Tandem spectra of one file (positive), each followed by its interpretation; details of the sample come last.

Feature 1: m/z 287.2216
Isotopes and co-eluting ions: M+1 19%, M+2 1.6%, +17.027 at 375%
{"peakList": {"184.9694": 0.049,"112.1207": 0.080,"111.1175": [1.000, "C8H15+"],"69.0708": [0.554, "C5H9+"]}}
Call: [M+H]+, C16H30O4, CC(C)C(=O)OCC(C)(C)C(OC(=O)C(C)C)C(C)C, 2,2,4-Trimethyl-1,3-pentadienol diisobutyrate [level 2]. Retention time: 15.0 min. CE 30.

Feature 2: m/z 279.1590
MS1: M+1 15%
{"peakList": {"209.0811": [0.097, "C11H13O4+ (loss of C5H10)"],"191.0705": [0.060, "C11H11O3+ (loss of C5H12O)"],"150.0269": 0.085,"149.0237": [1.000, "C8H5O3+"],"135.9455": 0.045,"57.0707": [0.066, "C4H9+"]}}
Call: Ion C16H23O4+, likely [M+H]+ of C16H22O4; structure open. Confidence 0.92. Retention time: 15.1 min. CE 30.
Structure candidates for C16H22O4 [M+H]+, most likely first: 2-O-pentan-2-yl 1-O-propyl benzene-1,2-dicarboxylate, CCCOC(=O)c1ccccc1C(=O)OC(C)CCC, p=0.05; Dibutyl phthalate, CCCCOC(=O)c1ccccc1C(=O)OCCCC, p=0.04; Diisobutyl phthalate, CC(C)COC(=O)c1ccccc1C(=O)OCC(C)C, p=0.03; none of these, p=0.88

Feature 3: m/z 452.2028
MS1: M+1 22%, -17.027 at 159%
{"peakList": {"417.1670": [0.128, "C21H25N2O7+ (loss of H2O + NH3)"],"343.1288": 0.130,"325.1176": 0.161,"269.0939": 0.117,"197.2125": 0.071,"150.0556": [0.167, "C8H8NO2+"],"132.0451": [0.312, "C8H6NO+"],"106.0658": [0.116, "C7H8N+"],"93.0553": [1.000, "C3H9O3+"],"75.0449": [0.499, "C3H7O2+"],"57.0343": [0.260, "C3H5O+"]}}
Call: Ion C21H30N3O8+, likely [M+NH4]+ of C21H26N2O8; structure open. Confidence 0.95. Retention time: 15.1 min. CE 30.
Structure candidates for C21H26N2O8 [M+NH4]+, most likely first: O=C(Nc1ccc(Cc2ccc(NC(=O)OCC(O)CO)cc2)cc1)OCC(O)CO (in silico), p=0.21; O=C(Nc1ccc(Cc2ccc(NC(=O)OC(CO)CO)cc2)cc1)OC(CO)CO, p=0.06; none of these, p=0.73

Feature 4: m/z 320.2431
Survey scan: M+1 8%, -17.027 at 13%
{"peakList": {"274.8557": 0.055,"236.9504": 0.065,"199.1690": [0.106, "C12H23O2+"],"149.0238": 0.104,"129.1278": [0.206, "C8H17O+"],"112.1207": 0.081,"111.1174": [1.000, "C8H15+"],"109.1020": [0.051, "C8H13+"],"69.0707": [0.269, "C5H9+"]}}
Call: Ion C16H34NO5+, likely [M+NH4]+ of C16H30O5; structure open. Confidence 0.95. Retention time: 15.2 min. CE 30.

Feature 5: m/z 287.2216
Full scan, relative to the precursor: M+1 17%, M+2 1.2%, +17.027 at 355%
{"peakList": {"184.9696": 0.040,"112.1207": 0.088,"111.1174": [1.000, "C8H15+"],"69.0707": [0.535, "C5H9+"]}}
Call: 2,2,4-Trimethyl-1,3-pentadienol diisobutyrate, C16H30O4, [M+H]+, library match (level 2). SMILES CC(C)(COC(=O)C(C)C)C(OC(=O)C(C)C)C(C)C. Retention time: 15.2 min. CE 30.

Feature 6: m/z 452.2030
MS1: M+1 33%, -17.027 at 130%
{"peakList": {"417.1669": [0.158, "C21H25N2O7+ (loss of H2O + NH3)"],"343.1283": 0.208,"340.7919": 0.092,"325.1188": [0.170, "C18H17N2O4+"],"269.0932": 0.162,"225.1037": [0.122, "C14H13N2O+"],"150.0549": [0.147, "C8H8NO2+"],"132.0446": [0.317, "C8H6NO+"],"120.9174": 0.116,"112.0365": 0.093,"106.0660": [0.154, "C7H8N+"],"93.0556": [1.000, "C3H9O3+"],"92.0192": 0.095,"90.9772": 0.139,"79.9598": 0.080,"75.0448": [0.429, "C3H7O2+"],"57.0344": [0.289, "C3H5O+"]}}
Call: Ion C21H30N3O8+, likely [M+NH4]+ of C21H26N2O8; structure open. Confidence 0.93. Retention time: 15.5 min. CE 30.
Structure candidates for C21H26N2O8 [M+NH4]+, most likely first: O=C(Nc1ccc(Cc2ccc(NC(=O)OCC(O)CO)cc2)cc1)OCC(O)CO (in silico), p=0.21; O=C(Nc1ccc(Cc2ccc(NC(=O)OC(CO)CO)cc2)cc1)OC(CO)CO, p=0.06; none of these, p=0.73

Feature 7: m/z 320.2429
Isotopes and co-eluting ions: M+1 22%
{"peakList": {"236.9507": 0.057,"199.1697": [0.102, "C12H23O2+"],"149.0238": 0.073,"129.1277": [0.212, "C8H17O+"],"112.1210": 0.084,"111.1175": [1.000, "C8H15+"],"69.0708": [0.265, "C5H9+"]}}
Call: Ion C16H34NO5+, likely [M+NH4]+ of C16H30O5; structure open. Confidence 0.96. Retention time: 15.5 min. CE 30.

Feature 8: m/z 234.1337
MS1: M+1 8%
{"peakList": {"218.1108": 0.121,"217.1073": [1.000, "C10H17O5+ (loss of NH3)"],"199.0969": [0.074, "C10H15O4+ (loss of H2O + NH3)"],"193.9301": 0.046,"173.0812": [0.552, "C8H13O4+ (loss of C2H7NO)"],"155.0707": [0.274, "C8H11O3+ (loss of C2H9NO2)"],"151.9392": 0.044,"129.0549": [0.080, "C6H9O3+"],"111.0448": [0.146, "C6H7O2+"],"101.0604": [0.128, "C5H9O2+"],"89.0603": [0.063, "C4H9O2+"]}}
Call: The ion is C10H20NO5+. Confidence 1.00. Retention time: 15.5 min. CE 30.

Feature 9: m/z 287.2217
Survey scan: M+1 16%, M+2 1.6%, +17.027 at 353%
{"peakList": {"184.9697": 0.048,"112.1207": 0.089,"111.1174": [1.000, "C8H15+"],"69.0707": [0.542, "C5H9+"]}}
Call: Neutral formula C16H30O4 ([M+H]+); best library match 2,2,4-Trimethyl-1,3-pentadienol diisobutyrate, SMILES CC(C)C(=O)OCC(C)(C)C(OC(=O)C(C)C)C(C)C. Retention time: 15.5 min. CE 30.

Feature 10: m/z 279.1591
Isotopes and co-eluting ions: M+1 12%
{"peakList": {"209.0811": [0.086, "C11H13O4+ (loss of C5H10)"],"191.0708": [0.075, "C11H11O3+ (loss of C5H12O)"],"153.9561": 0.047,"150.0270": 0.083,"149.0237": [1.000, "C8H5O3+"],"135.9456": 0.062,"57.0708": [0.096, "C4H9+"]}}
Call: Ion C16H23O4+, likely [M+H]+ of C16H22O4; structure open. Confidence 0.92. Retention time: 15.7 min. CE 30.
Structure candidates for C16H22O4 [M+H]+, most likely first: 2-O-pentan-2-yl 1-O-propyl benzene-1,2-dicarboxylate, CCCOC(=O)c1ccccc1C(=O)OC(C)CCC, p=0.05; Dibutyl phthalate, CCCCOC(=O)c1ccccc1C(=O)OCCCC, p=0.04; Diisobutyl phthalate, CC(C)COC(=O)c1ccccc1C(=O)OCC(C)C, p=0.03; none of these, p=0.88

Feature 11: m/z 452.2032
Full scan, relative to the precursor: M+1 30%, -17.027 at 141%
{"peakList": {"417.1644": 0.154,"343.1291": [0.181, "C18H19N2O5+"],"269.0921": 0.174,"225.1023": [0.146, "C14H13N2O+"],"172.1127": [0.119, "C12H14N+"],"169.1939": 0.087,"154.2032": 0.103,"132.0450": [0.428, "C8H6NO+"],"93.0556": [1.000, "C3H9O3+"],"90.9775": 0.108,"75.0449": [0.460, "C3H7O2+"],"57.0343": [0.314, "C3H5O+"]}}
Call: Ion C21H30N3O8+, likely [M+NH4]+ of C21H26N2O8; structure open. Confidence 0.93. Retention time: 15.8 min. CE 30.
Structure candidates for C21H26N2O8 [M+NH4]+, most likely first: O=C(Nc1ccc(Cc2ccc(NC(=O)OCC(O)CO)cc2)cc1)OCC(O)CO (in silico), p=0.21; O=C(Nc1ccc(Cc2ccc(NC(=O)OC(CO)CO)cc2)cc1)OC(CO)CO, p=0.06; none of these, p=0.73

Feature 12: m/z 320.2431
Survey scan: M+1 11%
{"peakList": {"274.8544": 0.041,"236.9512": 0.043,"199.1698": [0.092, "C12H23O2+"],"149.0236": 0.124,"129.1280": [0.247, "C8H17O+"],"112.1211": 0.091,"111.1175": [1.000, "C8H15+"],"69.0708": [0.235, "C5H9+"]}}
Call: Ion C16H34NO5+, likely [M+NH4]+ of C16H30O5; structure open. Confidence 0.95. Retention time: 15.8 min. CE 30.

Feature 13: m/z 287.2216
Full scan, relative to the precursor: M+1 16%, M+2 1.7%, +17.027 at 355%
{"peakList": {"184.9696": 0.046,"112.1207": 0.083,"111.1174": [1.000, "C8H15+"],"69.0707": [0.518, "C5H9+"]}}
Call: 2,2,4-Trimethyl-1,3-pentadienol diisobutyrate, C16H30O4, [M+H]+, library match (level 2). SMILES CC(C)C(=O)OCC(C)(C)C(OC(=O)C(C)C)C(C)C. Retention time: 15.8 min. CE 30.

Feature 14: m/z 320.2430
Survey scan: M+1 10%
{"peakList": {"274.8544": 0.064,"236.9503": 0.046,"215.1653": [0.049, "C12H23O3+"],"199.1697": [0.126, "C12H23O2+"],"149.0235": 0.096,"129.1279": [0.221, "C8H17O+"],"112.1208": 0.082,"111.1174": [1.000, "C8H15+"],"69.0707": [0.257, "C5H9+"]}}
Call: Ion C16H34NO5+, likely [M+NH4]+ of C16H30O5; structure open. Confidence 0.95. Retention time: 16.1 min. CE 30.

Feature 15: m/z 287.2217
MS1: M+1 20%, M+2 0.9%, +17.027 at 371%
{"peakList": {"184.9698": 0.044,"112.1207": 0.085,"111.1175": [1.000, "C8H15+"],"69.0707": [0.530, "C5H9+"]}}
Call: C16H30O4, seen as [M+H]+. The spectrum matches 2,2,4-Trimethyl-1,3-pentadienol diisobutyrate, O(C(=O)C(C)C)C(C(C)C)C(C)(C)COC(=O)C(C)C (MSI level 2). Retention time: 16.1 min. CE 30.

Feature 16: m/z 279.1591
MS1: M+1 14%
{"peakList": {"209.0813": [0.091, "C11H13O4+ (loss of C5H10)"],"191.0711": [0.061, "C11H11O3+ (loss of C5H12O)"],"153.9563": 0.049,"150.0270": 0.106,"149.0237": [1.000, "C8H5O3+"],"135.9457": 0.064,"57.0708": [0.081, "C4H9+"]}}
Call: Ion C16H23O4+, likely [M+H]+ of C16H22O4; structure open. Confidence 0.92. Retention time: 16.3 min. CE 30.
Structure candidates for C16H22O4 [M+H]+, most likely first: 2-O-pentan-2-yl 1-O-propyl benzene-1,2-dicarboxylate, CCCOC(=O)c1ccccc1C(=O)OC(C)CCC, p=0.05; Dibutyl phthalate, CCCCOC(=O)c1ccccc1C(=O)OCCCC, p=0.04; Diisobutyl phthalate, CC(C)COC(=O)c1ccccc1C(=O)OCC(C)C, p=0.03; none of these, p=0.88

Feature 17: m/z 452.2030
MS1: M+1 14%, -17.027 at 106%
{"peakList": {"417.1636": 0.136,"392.6597": 0.088,"343.1288": 0.159,"269.0926": 0.124,"262.9375": 0.096,"150.0553": [0.091, "C8H8NO2+"],"132.0447": [0.385, "C8H6NO+"],"106.0657": [0.111, "C7H8N+"],"93.0555": [1.000, "C3H9O3+"],"90.9775": 0.107,"82.8933": 0.082,"76.9658": 0.079,"75.0450": [0.436, "C3H7O2+"],"57.0343": [0.305, "C3H5O+"]}}
Call: Ion C21H30N3O8+, likely [M+NH4]+ of C21H26N2O8; structure open. Class: Benzene and substituted derivatives. Confidence 0.94. Retention time: 16.4 min. CE 30.
Structure candidates for C21H26N2O8 [M+NH4]+, most likely first: O=C(Nc1ccc(Cc2ccc(NC(=O)OCC(O)CO)cc2)cc1)OCC(O)CO (in silico), p=0.21; O=C(Nc1ccc(Cc2ccc(NC(=O)OC(CO)CO)cc2)cc1)OC(CO)CO, p=0.06; none of these, p=0.73

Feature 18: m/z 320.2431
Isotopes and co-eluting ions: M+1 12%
{"peakList": {"274.8540": 0.055,"236.9499": 0.043,"199.1702": [0.063, "C12H23O2+"],"149.0236": 0.080,"129.1278": [0.181, "C8H17O+"],"112.1208": 0.081,"111.1174": [1.000, "C8H15+"],"90.9773": 0.053,"69.0707": [0.241, "C5H9+"]}}
Call: Ion C16H34NO5+, likely [M+NH4]+ of C16H30O5; structure open. Confidence 0.96. Retention time: 16.4 min. CE 30.

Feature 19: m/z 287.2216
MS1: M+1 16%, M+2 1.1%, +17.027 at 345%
{"peakList": {"112.1207": 0.079,"111.1174": [1.000, "C8H15+"],"69.0707": [0.525, "C5H9+"]}}
Call: [M+H]+ of 2,2,4-Trimethyl-1,3-pentadienol diisobutyrate (C16H30O4); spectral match. CC(C)C(=O)OCC(C)(C)C(OC(=O)C(C)C)C(C)C. Retention time: 16.4 min. CE 30.

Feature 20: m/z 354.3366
{"peakList": {"252.9227": 0.680,"220.9035": 0.399,"193.0436": 0.375,"156.8267": 0.331,"151.9885": 0.436,"141.1280": [0.587, "C9H17O+"],"123.1166": [0.512, "C9H15+"],"111.1173": [0.667, "C8H15+"],"107.0070": 0.365,"97.1018": [1.000, "C7H13+"],"95.0861": [0.647, "C7H11+"],"83.0866": [0.797, "C6H11+"],"81.0708": [0.571, "C6H9+"],"69.0705": [0.575, "C5H9+"],"57.0709": [0.713, "C4H9+"]}}
Call: The ion is C22H44NO2+. Confidence 0.97. Retention time: 16.5 min. CE 30.

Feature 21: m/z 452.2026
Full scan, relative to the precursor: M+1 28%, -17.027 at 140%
{"peakList": {"417.1649": 0.204,"343.1289": [0.122, "C18H19N2O5+"],"275.8433": 0.098,"269.0933": 0.111,"225.1044": 0.092,"222.7770": 0.091,"150.0559": [0.142, "C8H8NO2+"],"132.0448": [0.312, "C8H6NO+"],"106.0664": 0.160,"93.0555": [1.000, "C3H9O3+"],"75.0449": [0.619, "C3H7O2+"],"58.0526": 0.077,"57.0343": [0.289, "C3H5O+"],"56.0704": 0.086,"55.9801": 0.093}}
Call: Ion C21H30N3O8+, likely [M+NH4]+ of C21H26N2O8; structure open. Confidence 0.94. Retention time: 16.6 min. CE 30.
Structure candidates for C21H26N2O8 [M+NH4]+, most likely first: O=C(Nc1ccc(Cc2ccc(NC(=O)OCC(O)CO)cc2)cc1)OCC(O)CO (in silico), p=0.21; O=C(Nc1ccc(Cc2ccc(NC(=O)OC(CO)CO)cc2)cc1)OC(CO)CO, p=0.06; none of these, p=0.73

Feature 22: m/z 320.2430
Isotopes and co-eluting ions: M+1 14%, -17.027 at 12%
{"peakList": {"274.8552": 0.049,"199.1694": [0.122, "C12H23O2+"],"149.0238": 0.101,"129.1280": [0.219, "C8H17O+"],"112.1208": 0.087,"111.1174": [1.000, "C8H15+"],"109.1018": [0.070, "C8H13+"],"69.0708": [0.256, "C5H9+"],"59.0500": [0.050, "C3H7O+"]}}
Call: Ion C16H34NO5+, likely [M+NH4]+ of C16H30O5; structure open. Confidence 0.95. Retention time: 16.7 min. CE 30.

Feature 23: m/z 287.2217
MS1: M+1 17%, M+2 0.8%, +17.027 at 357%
{"peakList": {"184.9698": 0.041,"112.1208": 0.088,"111.1176": [1.000, "C8H15+"],"69.0708": [0.542, "C5H9+"]}}
Call: [M+H]+, C16H30O4, CC(C)C(=O)OCC(C)(C)C(OC(=O)C(C)C)C(C)C, 2,2,4-Trimethyl-1,3-pentadienol diisobutyrate [level 2]. Retention time: 16.7 min. CE 30.

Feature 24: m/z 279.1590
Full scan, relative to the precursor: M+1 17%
{"peakList": {"209.0811": [0.089, "C11H13O4+ (loss of C5H10)"],"191.0706": [0.073, "C11H11O3+ (loss of C5H12O)"],"150.0269": 0.072,"149.0237": [1.000, "C8H5O3+"],"135.9457": 0.050,"57.0708": [0.060, "C4H9+"]}}
Call: Ion C16H23O4+, likely [M+H]+ of C16H22O4; structure open. Confidence 1.00. Retention time: 16.8 min. CE 30.
Structure candidates for C16H22O4 [M+H]+, most likely first: Dibutyl phthalate, CCCCOC(=O)c1ccccc1C(=O)OCCCC, p=0.30; Diisobutyl phthalate, CC(C)COC(=O)c1ccccc1C(=O)OCC(C)C, p=0.09; none of these, p=0.61

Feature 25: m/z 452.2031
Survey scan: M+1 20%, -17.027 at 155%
{"peakList": {"417.1650": 0.192,"412.7282": 0.105,"269.0919": 0.100,"149.8307": 0.087,"132.0445": [0.388, "C8H6NO+"],"106.0663": [0.110, "C7H8N+"],"93.0554": [1.000, "C3H9O3+"],"83.9921": 0.081,"75.0448": [0.438, "C3H7O2+"],"71.0830": 0.075,"67.0962": 0.076,"64.9665": 0.090,"57.0343": [0.340, "C3H5O+"]}}
Call: Ion C21H30N3O8+, likely [M+NH4]+ of C21H26N2O8; structure open. Confidence 0.92. Retention time: 16.9 min. CE 30.
Structure candidates for C21H26N2O8 [M+NH4]+, most likely first: O=C(Nc1ccc(Cc2ccc(NC(=O)OCC(O)CO)cc2)cc1)OCC(O)CO (in silico), p=0.21; O=C(Nc1ccc(Cc2ccc(NC(=O)OC(CO)CO)cc2)cc1)OC(CO)CO, p=0.06; none of these, p=0.73

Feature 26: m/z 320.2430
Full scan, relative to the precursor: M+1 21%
{"peakList": {"274.8545": 0.042,"236.9503": 0.080,"199.1688": 0.108,"149.0243": 0.073,"129.1279": [0.192, "C8H17O+"],"112.1206": 0.075,"111.1175": [1.000, "C8H15+"],"69.0708": [0.240, "C5H9+"]}}
Call: Ion C16H34NO5+, likely [M+NH4]+ of C16H30O5; structure open. Confidence 0.95. Retention time: 17.0 min. CE 30.

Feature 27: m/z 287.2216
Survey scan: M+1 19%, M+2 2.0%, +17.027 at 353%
{"peakList": {"184.9697": 0.049,"112.1207": 0.087,"111.1175": [1.000, "C8H15+"],"69.0708": [0.544, "C5H9+"]}}
Call: 2,2,4-Trimethyl-1,3-pentadienol diisobutyrate, C16H30O4, [M+H]+, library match (level 2). SMILES CC(C)C(=O)OCC(C)(C)C(OC(=O)C(C)C)C(C)C. Retention time: 17.0 min. CE 30.

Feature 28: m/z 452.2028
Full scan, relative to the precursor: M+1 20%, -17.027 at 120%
{"peakList": {"269.0921": 0.114,"153.1135": 0.088,"150.0555": [0.124, "C8H8NO2+"],"132.0451": [0.293, "C8H6NO+"],"106.0658": [0.129, "C7H8N+"],"93.0554": [1.000, "C3H9O3+"],"90.9775": 0.108,"75.0449": [0.528, "C3H7O2+"],"57.0344": [0.339, "C3H5O+"],"54.0215": 0.064,"53.9871": 0.075}}
Call: Ion C21H30N3O8+, likely [M+NH4]+ of C21H26N2O8; structure open. Confidence 0.93. Retention time: 17.2 min. CE 30.
Structure candidates for C21H26N2O8 [M+NH4]+, most likely first: O=C(Nc1ccc(Cc2ccc(NC(=O)OCC(O)CO)cc2)cc1)OCC(O)CO (in silico), p=0.21; O=C(Nc1ccc(Cc2ccc(NC(=O)OC(CO)CO)cc2)cc1)OC(CO)CO, p=0.06; none of these, p=0.73

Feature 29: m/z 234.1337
{"peakList": {"218.1105": 0.148,"217.1073": [1.000, "C10H17O5+ (loss of NH3)"],"199.0976": [0.074, "C10H15O4+ (loss of H2O + NH3)"],"193.9308": 0.047,"173.0813": [0.617, "C8H13O4+ (loss of C2H7NO)"],"155.0706": [0.272, "C8H11O3+ (loss of C2H9NO2)"],"129.0550": [0.076, "C6H9O3+"],"111.0445": [0.160, "C6H7O2+"],"101.0602": [0.110, "C5H9O2+"],"89.0599": [0.045, "C4H9O2+"],"57.0709": [0.043, "C4H9+"]}}
Call: The ion is C10H20NO5+. Confidence 1.00. Retention time: 17.2 min. CE 30.

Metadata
Species named by the depositors: Reticulitermes speratus
Mass spectrometer: Q Exactive
Run details: isolate: SQMC_MT552; organism: Reticulitermes speratus; sex: female
